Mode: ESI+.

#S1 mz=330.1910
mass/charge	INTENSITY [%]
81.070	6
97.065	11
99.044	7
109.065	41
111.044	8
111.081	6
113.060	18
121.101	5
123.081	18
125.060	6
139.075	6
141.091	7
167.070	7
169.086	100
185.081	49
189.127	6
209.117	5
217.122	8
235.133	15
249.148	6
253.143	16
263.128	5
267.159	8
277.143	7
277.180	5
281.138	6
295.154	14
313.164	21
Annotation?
Peaks explained: 253.143 C14H21O4+, 235.133 C14H19O3+, 185.081 C9H13O4+, 169.086 C9H13O3+, 113.060 C6H9O2+, 109.065 C7H9O+. Likely formula C16H24O6 ([M+NH4]+, ion C16H28NO6+). (p = 0.96). RT 6.5 min.

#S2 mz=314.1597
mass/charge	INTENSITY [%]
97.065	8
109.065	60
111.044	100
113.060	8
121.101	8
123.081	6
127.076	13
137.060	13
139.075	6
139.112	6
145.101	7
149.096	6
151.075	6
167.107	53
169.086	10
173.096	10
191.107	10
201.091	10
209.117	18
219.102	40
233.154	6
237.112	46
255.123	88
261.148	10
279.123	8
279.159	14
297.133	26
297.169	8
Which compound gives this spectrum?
Likely formula C15H20O6 ([M+NH4]+, ion C15H24NO6+). (p = 0.98). RT 6.5 min.

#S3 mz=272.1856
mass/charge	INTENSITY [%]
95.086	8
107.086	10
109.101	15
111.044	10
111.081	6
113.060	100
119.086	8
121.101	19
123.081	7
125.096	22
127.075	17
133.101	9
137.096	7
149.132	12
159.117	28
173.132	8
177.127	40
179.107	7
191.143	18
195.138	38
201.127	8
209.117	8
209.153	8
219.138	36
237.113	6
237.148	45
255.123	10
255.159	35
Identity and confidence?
Likely formula C14H22O4 ([M+NH4]+, ion C14H26NO4+). (p = 0.99). RT 6.6 min.

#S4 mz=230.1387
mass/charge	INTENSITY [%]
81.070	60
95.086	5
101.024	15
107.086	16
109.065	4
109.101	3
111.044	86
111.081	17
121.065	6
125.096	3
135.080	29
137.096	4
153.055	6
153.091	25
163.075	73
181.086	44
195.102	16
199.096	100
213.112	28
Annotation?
Peaks explained: 199.096 C10H15O4+, 163.075 C10H11O2+, 111.044 C6H7O2+, 81.070 C6H9+. Likely formula C11H16O4 ([M+NH4]+, ion C11H20NO4+). (p = 0.99). RT 6.3 min.

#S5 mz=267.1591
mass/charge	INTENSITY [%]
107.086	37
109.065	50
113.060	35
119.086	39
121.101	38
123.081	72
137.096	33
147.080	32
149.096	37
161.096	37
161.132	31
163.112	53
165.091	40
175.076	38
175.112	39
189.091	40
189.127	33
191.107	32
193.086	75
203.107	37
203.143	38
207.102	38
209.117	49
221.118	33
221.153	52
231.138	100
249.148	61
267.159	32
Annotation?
Main product ions: 249.148 C15H21O3+, 231.138 C15H19O2+, 193.086 C11H13O3+. Level 3: related to the [M+H]+ ion of parthenolide, C=C1C(=O)OC2C1CCC(C)=CCCC1(C)OC21, with +H2O (+18.0106 Da). Ion formula C15H23O4+. The link is tentative. RT 6.5 min.

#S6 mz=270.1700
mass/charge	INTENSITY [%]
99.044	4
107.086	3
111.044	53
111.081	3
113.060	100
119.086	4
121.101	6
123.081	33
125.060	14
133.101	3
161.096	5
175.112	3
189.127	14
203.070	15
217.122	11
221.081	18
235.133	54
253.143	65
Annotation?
Likely formula C14H20O4 ([M+NH4]+, ion C14H24NO4+). (p = 0.97). RT 6.0 min.

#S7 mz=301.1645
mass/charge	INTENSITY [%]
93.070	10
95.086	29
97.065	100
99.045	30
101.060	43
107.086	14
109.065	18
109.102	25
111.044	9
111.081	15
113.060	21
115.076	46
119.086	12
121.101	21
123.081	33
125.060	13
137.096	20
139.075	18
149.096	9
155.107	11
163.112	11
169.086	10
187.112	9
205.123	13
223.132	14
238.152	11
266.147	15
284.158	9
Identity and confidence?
Fragment formulas: 115.076 C6H11O2+, 109.102 C8H13+, 101.060 C5H9O2+, 99.045 C5H7O2+, 97.065 C6H9O+, 95.086 C7H11+. The ion is C15H25O6+. (p = 1.00). RT 6.3 min.

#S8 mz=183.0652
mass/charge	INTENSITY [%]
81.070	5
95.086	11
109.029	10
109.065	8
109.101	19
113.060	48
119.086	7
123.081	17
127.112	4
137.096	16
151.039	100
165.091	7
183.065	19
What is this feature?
Likely formula C9H10O4 ([M+H]+, ion C9H11O4+). (p = 0.97). RT 6.6 min.

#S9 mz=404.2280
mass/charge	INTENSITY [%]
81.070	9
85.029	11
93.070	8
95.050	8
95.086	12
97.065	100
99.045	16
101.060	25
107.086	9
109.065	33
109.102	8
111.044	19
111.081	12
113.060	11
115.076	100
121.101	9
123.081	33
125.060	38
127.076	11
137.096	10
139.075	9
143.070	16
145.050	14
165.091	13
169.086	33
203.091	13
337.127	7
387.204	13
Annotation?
Likely formula C19H30O8 ([M+NH4]+, ion C19H34NO8+). (p = 0.89). RT 6.3 min.

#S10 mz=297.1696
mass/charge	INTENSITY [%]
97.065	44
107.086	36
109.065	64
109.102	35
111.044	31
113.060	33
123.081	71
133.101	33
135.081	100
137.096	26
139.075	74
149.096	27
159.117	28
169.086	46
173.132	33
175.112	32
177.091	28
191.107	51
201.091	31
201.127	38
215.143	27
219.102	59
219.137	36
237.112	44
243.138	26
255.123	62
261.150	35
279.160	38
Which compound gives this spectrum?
Fragment formulas: 255.123 C13H19O5+, 219.102 C13H15O3+, 191.107 C12H15O2+, 169.086 C9H13O3+, 139.075 C8H11O2+, 109.065 C7H9O+. The ion is C16H25O5+. (p = 1.00). RT 6.2 min.

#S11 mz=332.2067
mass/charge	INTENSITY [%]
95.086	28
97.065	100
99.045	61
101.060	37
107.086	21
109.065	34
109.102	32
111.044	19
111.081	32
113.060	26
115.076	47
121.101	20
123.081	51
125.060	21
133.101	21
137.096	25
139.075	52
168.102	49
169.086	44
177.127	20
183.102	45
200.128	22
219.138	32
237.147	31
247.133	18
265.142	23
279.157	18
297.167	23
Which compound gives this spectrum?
The ion is C16H30NO6+. (p = 0.96). RT 6.4 min.

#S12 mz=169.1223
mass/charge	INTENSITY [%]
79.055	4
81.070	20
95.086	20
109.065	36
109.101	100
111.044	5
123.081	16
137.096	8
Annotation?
The ion is C10H17O2+. (p = 1.00). RT 6.5 min.

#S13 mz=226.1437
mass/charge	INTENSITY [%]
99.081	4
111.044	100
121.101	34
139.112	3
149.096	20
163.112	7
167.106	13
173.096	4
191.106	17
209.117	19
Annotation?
The ion is C12H20NO3+. (p = 1.00). RT 5.9 min.

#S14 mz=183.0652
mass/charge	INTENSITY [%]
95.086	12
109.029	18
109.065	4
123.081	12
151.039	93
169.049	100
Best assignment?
Fragment formulas: 169.049 C8H9O4+, 151.039 C8H7O3+, 109.029 C6H5O2+. Likely formula C9H10O4 ([M+H]+, ion C9H11O4+). (p = 0.99). RT 5.9 min.
Possible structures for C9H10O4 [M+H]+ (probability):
  COC(=O)c1c(C)cc(C)oc1=O (in silico) 0.13
  Methyl Orsellinate, COC(=O)c1c(C)cc(O)cc1O 0.05
  something else 0.82

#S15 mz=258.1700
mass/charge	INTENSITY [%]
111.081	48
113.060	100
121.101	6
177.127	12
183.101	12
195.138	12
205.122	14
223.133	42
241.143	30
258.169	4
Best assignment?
Main product ions: 223.133 C13H19O3+, 205.122 C13H17O2+, 195.138 C12H19O2+, 177.127 C12H17O+, 113.060 C6H9O2+, 111.081 C7H11O+. Likely formula C13H20O4 ([M+NH4]+, ion C13H24NO4+). (p = 0.98). RT 6.2 min.

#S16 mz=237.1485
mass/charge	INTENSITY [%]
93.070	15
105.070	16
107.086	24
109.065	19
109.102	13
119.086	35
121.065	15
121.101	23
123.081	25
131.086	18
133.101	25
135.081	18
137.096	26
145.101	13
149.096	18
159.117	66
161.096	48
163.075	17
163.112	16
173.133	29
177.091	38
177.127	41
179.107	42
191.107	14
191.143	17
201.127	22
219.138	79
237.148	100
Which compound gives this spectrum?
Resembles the [M+H]+ spectrum of parthenolide (C=C1C(=O)OC2C1CCC(C)=CCCC1(C)OC21, m/z 249.1485); the precursor differs by -C. So [M+H]+ of C14H20O3. The link is tentative. RT 6.2 min.

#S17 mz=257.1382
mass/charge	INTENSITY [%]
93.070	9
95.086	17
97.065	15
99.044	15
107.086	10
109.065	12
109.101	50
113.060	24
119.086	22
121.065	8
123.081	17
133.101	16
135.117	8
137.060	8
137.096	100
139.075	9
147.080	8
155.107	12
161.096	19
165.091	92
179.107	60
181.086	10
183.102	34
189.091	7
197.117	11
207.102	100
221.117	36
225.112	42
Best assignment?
Likely formula C13H20O5 ([M+H]+, ion C13H21O5+). (p = 0.90). RT 6.3 min.

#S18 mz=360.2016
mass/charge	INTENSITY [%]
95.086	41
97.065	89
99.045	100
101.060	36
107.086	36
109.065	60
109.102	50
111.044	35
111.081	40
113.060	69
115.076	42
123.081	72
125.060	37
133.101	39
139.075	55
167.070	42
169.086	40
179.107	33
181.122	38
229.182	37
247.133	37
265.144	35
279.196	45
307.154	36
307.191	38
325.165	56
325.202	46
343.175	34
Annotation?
Main product ions: 325.165 C17H25O6+, 139.075 C8H11O2+, 113.060 C6H9O2+, 109.065 C7H9O+, 99.045 C5H7O2+, 97.065 C6H9O+. The ion is C17H30NO7+. (p = 0.97). RT 6.2 min.

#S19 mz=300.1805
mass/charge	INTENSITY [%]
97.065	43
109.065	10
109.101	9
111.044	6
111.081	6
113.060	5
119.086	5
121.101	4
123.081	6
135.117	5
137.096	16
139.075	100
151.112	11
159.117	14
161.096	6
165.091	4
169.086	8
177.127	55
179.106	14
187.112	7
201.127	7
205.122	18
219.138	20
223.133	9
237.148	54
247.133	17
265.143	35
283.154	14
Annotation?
Likely formula C15H22O5 ([M+NH4]+, ion C15H26NO5+). (p = 0.99). RT 6.7 min.

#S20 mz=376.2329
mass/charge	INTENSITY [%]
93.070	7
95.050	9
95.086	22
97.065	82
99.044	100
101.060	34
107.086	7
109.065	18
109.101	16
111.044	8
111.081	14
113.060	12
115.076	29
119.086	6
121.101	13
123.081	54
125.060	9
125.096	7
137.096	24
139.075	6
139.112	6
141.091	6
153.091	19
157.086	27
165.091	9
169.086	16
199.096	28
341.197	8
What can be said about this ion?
Main product ions: 115.076 C6H11O2+, 101.060 C5H9O2+, 99.044 C5H7O2+, 97.065 C6H9O+. Likely formula C18H30O7 ([M+NH4]+, ion C18H34NO7+). (p = 0.94). RT 5.9 min.

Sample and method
Source given for the study: environmental samples
MS platform: Q Exactive
Sample: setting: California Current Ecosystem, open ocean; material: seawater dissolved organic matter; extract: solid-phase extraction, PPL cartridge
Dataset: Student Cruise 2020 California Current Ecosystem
